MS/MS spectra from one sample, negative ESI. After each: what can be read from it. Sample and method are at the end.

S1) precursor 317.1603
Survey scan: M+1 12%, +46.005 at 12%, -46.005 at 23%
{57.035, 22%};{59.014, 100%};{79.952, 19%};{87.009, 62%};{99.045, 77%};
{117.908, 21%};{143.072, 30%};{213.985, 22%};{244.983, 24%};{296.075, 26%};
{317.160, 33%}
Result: Ion formula C15H25O7-; adduct and structure open. Confidence 0.92. RT = 210 s Collision energy 30.
Peak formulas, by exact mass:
- 57.035 = C3H5O-
- 59.014 = C2H3O2-
- 87.009 = C3H3O3-
- 99.045 = C5H7O2-
- 143.072 = C7H11O3-
- 317.160 = precursor

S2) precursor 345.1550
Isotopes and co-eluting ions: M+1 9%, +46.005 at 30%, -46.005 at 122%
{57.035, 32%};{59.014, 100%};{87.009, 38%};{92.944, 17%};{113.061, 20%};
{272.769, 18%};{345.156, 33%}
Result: Ion formula C16H25O8-; adduct and structure open. Confidence 0.97. RT = 210 s Collision energy 30.
Peak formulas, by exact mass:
- 57.035 = C3H5O-
- 59.014 = C2H3O2-
- 87.009 = C3H3O3-
- 113.061 = C6H9O2-
- 345.156 = precursor

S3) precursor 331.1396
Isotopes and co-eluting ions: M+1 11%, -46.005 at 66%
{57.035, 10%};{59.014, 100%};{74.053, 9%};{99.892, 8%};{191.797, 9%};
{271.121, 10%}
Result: Ion formula C15H23O8-; adduct and structure open. Confidence 0.99. RT = 210 s Collision energy 30.
Peak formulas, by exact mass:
- 57.035 = C3H5O-
- 59.014 = C2H3O2-

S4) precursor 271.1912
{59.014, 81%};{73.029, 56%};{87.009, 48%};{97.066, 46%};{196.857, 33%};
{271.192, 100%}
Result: Ion formula C15H27O4-; adduct and structure open. Confidence 0.99. RT = 211 s Collision energy 30.
Peak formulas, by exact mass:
- 59.014 = C2H3O2-
- 73.029 = C3H5O2-
- 87.009 = C3H3O3-
- 97.066 = C6H9O-
- 271.192 = precursor

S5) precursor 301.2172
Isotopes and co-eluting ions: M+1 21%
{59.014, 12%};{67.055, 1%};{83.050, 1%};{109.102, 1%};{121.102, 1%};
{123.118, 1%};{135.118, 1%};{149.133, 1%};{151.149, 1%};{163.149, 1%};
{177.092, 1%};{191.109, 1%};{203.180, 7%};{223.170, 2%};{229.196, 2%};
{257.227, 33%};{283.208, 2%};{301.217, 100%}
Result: Ion formula C20H29O2-; adduct and structure open. Class: Fatty Acyls. Confidence 1.00. RT = 212 s Collision energy 30.
Peak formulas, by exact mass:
- 59.014 = C2H3O2-
- 135.118 = C10H15-
- 203.180 = C15H23- loss of C5H6O2
- 223.170 = C14H23O2- loss of C6H6
- 229.196 = C17H25- loss of C3H4O2
- 257.227 = C19H29- loss of CO2
- 301.217 = precursor

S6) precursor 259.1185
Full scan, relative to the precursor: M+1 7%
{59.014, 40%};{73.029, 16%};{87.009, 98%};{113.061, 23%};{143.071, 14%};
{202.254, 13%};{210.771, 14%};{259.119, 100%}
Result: Ion formula C12H19O6-; adduct and structure open. Confidence 1.00. RT = 212 s Collision energy 30.
Peak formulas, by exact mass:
- 59.014 = C2H3O2-
- 73.029 = C3H5O2-
- 87.009 = C3H3O3-
- 113.061 = C6H9O2-
- 143.071 = C7H11O3-
- 259.119 = precursor

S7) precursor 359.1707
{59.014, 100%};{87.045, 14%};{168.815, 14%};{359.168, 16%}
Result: Ion formula C17H27O8-; adduct and structure open. Confidence 0.97. RT = 212 s Collision energy 30.
Peak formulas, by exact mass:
- 59.014 = C2H3O2-
- 87.045 = C4H7O2-
- 359.168 = precursor

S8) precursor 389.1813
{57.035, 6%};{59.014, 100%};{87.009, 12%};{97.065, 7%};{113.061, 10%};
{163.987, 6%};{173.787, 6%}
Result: Ion formula C18H29O9-; adduct and structure open. Confidence 0.98. RT = 212 s Collision energy 30.
Peak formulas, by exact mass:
- 57.035 = C3H5O-
- 59.014 = C2H3O2-
- 87.009 = C3H3O3-
- 97.065 = C6H9O-
- 113.061 = C6H9O2-

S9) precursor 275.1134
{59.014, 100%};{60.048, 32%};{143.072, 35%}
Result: Ion formula C12H19O7-; adduct and structure open. Confidence 0.92. RT = 212 s Collision energy 30.
Peak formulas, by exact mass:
- 59.014 = C2H3O2-

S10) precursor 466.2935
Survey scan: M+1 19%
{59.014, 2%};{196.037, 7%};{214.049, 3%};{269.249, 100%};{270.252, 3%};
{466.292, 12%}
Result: lysophosphatidylethanolamine; LPE 17:0; C22H46NO7P; [M-H]-. RT = 213 s Collision energy 30.
Peak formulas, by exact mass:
- 196.037 = C5H11NO5P-
- 269.249 = C17H33O2-
- 466.292 = precursor

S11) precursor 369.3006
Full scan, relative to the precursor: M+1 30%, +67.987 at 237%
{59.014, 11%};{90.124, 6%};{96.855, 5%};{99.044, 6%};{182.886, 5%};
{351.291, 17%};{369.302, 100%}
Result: Ion formula C22H41O4-; adduct and structure open. Confidence 0.93. RT = 213 s Collision energy 30.
Peak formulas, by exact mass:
- 59.014 = C2H3O2-
- 351.291 = C22H39O3- loss of H2O
- 369.302 = precursor

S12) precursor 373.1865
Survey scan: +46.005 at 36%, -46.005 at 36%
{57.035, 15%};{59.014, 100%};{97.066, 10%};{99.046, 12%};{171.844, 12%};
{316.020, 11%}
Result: Ion formula C18H29O8-; adduct and structure open. Confidence 0.98. RT = 214 s Collision energy 30.
Peak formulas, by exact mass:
- 57.035 = C3H5O-
- 59.014 = C2H3O2-
- 97.066 = C6H9O-
- 99.046 = C5H7O2-

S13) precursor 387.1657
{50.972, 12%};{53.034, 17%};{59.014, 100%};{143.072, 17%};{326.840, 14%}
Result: Ion formula C18H27O9-; adduct and structure open. Confidence 0.92. RT = 214 s Collision energy 30.
Peak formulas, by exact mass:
- 59.014 = C2H3O2-
- 143.072 = C7H11O3-

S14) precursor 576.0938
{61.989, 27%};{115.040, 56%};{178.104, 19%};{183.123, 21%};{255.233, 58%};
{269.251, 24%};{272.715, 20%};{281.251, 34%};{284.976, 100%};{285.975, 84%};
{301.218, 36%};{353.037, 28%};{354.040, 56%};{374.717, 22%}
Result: Unknown. RT = 214 s Collision energy 30.

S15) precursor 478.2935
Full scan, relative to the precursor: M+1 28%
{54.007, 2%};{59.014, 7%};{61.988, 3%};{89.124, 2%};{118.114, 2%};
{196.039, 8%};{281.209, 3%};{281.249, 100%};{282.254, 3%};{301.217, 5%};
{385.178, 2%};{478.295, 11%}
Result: Level 3: LPE 18:1 | C23H46NO7P | [M-H]-. Double-bond position and branching are not determined. RT = 215 s Collision energy 30.
Peak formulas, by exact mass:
- 59.014 = C2H3O2-
- 196.039 = C5H11NO5P-
- 281.249 = C18H33O2-
- 478.295 = precursor

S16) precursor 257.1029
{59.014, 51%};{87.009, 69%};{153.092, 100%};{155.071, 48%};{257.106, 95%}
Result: Ion formula C12H17O6-; adduct and structure open. Confidence 0.98. RT = 215 s Collision energy 30.
Peak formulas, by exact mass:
- 59.014 = C2H3O2-
- 87.009 = C3H3O3-
- 153.092 = C9H13O2-
- 155.071 = C8H11O3-
- 257.106 = precursor

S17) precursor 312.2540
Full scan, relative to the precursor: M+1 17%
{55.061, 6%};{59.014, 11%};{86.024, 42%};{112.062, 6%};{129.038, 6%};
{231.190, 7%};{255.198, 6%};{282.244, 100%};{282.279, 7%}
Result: Ion formula C18H34NO3-; adduct and structure open. Confidence 0.90. RT = 215 s Collision energy 30.
Peak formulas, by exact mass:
- 59.014 = C2H3O2-
- 86.024 = C3H4NO2-
- 282.244 = C17H32NO2- loss of CH2O

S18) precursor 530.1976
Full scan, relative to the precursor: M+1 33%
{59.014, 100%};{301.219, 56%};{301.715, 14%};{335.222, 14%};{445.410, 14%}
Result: Unknown. RT = 215 s Collision energy 30.

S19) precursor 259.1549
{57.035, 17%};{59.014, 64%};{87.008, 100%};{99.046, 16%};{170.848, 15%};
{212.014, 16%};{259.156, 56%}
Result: Ion formula C13H23O5-; adduct and structure open. Confidence 1.00. RT = 216 s Collision energy 30.
Peak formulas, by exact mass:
- 57.035 = C3H5O-
- 59.014 = C2H3O2-
- 87.008 = C3H3O3-
- 99.046 = C5H7O2-
- 259.156 = precursor

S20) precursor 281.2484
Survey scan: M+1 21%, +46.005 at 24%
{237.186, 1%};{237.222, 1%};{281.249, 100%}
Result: Ion formula C18H33O2-; adduct and structure open. Possibly formed in the source. Confidence 0.98. RT = 216 s Collision energy 30.
Peak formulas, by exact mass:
- 237.186 = C15H25O2- loss of C3H8
- 237.222 = C16H29O- loss of C2H4O
- 281.249 = precursor

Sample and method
Organism: Caenorhabditis elegans
MS platform: Thermo Orbitrap ID-X Tribrid
Study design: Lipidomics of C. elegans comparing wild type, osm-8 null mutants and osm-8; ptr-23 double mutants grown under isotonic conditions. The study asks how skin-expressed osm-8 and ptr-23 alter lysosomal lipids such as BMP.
This injection: genotype: wild type; time: day 1 adult; method: negative mode lipidomics, C18; material: whole worms (day 1 adults); medium: NGM plates with OP50, 51 mM NaCl
Title: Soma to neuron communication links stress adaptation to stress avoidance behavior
